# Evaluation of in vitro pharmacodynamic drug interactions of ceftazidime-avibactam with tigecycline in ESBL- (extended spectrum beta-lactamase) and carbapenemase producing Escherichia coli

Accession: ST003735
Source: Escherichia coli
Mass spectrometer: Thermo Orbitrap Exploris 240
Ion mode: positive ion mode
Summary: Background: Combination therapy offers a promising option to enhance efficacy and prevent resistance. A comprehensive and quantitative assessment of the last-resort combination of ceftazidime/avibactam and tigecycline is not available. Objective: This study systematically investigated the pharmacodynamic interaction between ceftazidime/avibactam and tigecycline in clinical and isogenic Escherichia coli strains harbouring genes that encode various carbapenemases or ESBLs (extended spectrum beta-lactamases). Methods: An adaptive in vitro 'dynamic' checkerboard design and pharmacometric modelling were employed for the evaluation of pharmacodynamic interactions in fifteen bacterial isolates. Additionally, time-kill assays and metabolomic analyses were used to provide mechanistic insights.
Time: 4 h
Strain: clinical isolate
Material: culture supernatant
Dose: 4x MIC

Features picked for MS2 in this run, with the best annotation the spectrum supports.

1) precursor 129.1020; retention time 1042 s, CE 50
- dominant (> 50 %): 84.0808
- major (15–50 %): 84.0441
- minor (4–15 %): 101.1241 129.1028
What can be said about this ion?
Ion formula C6H13N2O+; adduct and structure open. Likely class: Carboxylic acids and derivatives. May be an in-source fragment.
Peak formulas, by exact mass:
- 84.0441 = C4H6NO+
- 84.0808 = C5H10N+
- 129.1028 = C6H13N2O+ (precursor)

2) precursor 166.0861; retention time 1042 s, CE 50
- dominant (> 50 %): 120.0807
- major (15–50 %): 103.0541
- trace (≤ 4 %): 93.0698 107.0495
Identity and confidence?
Phenylalanine, C9H11NO2, [M+H]+, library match (level 2). SMILES NC(Cc1ccccc1)C(=O)O.
Peak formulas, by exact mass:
- 93.0698 = C7H9+
- 103.0541 = C8H7+
- 107.0495 = C7H7O+
- 120.0807 = C8H10N+

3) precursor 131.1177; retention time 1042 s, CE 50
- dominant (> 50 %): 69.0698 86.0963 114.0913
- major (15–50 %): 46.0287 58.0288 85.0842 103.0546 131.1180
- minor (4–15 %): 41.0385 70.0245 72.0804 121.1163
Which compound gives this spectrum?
Ion formula C6H15N2O+; adduct and structure open. Likely class: Carboxylic acids and derivatives.
Peak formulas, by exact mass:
- 41.0385 = C3H5+
- 46.0287 = CH4NO+
- 58.0288 = C2H4NO+
- 69.0698 = C5H9+
- 72.0804 = C4H10N+
- 86.0963 = C5H12N+
- 114.0913 = C6H12NO+
- 131.1180 = C6H15N2O+ (precursor)

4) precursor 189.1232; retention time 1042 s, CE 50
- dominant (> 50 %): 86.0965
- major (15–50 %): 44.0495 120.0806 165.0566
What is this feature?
Likely formula C8H16N2O3 ([M+H]+, ion C8H17N2O3+).
Peak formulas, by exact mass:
- 44.0495 = C2H6N+
- 86.0965 = C5H12N+

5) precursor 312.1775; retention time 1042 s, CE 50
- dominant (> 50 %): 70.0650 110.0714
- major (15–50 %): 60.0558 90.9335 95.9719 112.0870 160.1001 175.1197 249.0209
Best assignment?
Likely formula C12H21N7O3 ([M+H]+, ion C12H22N7O3+).
Peak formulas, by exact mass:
- 70.0650 = C4H8N+
- 110.0714 = C5H8N3+
- 112.0870 = C5H10N3+
- 175.1197 = C6H15N4O2+
Candidates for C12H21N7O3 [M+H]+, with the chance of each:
- histidylarginine, NC(N)=NCCCC(NC(=O)C(N)Cc1cnc[nH]1)C(=O)O, p=0.20
- arginylhistidine, N=C(N)NCCCC(N)C(=O)NC(Cc1cnc[nH]1)C(=O)O, p=0.15
- NC(N)=NCCCC(N)C(=O)n1cnc(CC(N)C(=O)O)c1, p=0.04
- something else, p=0.61
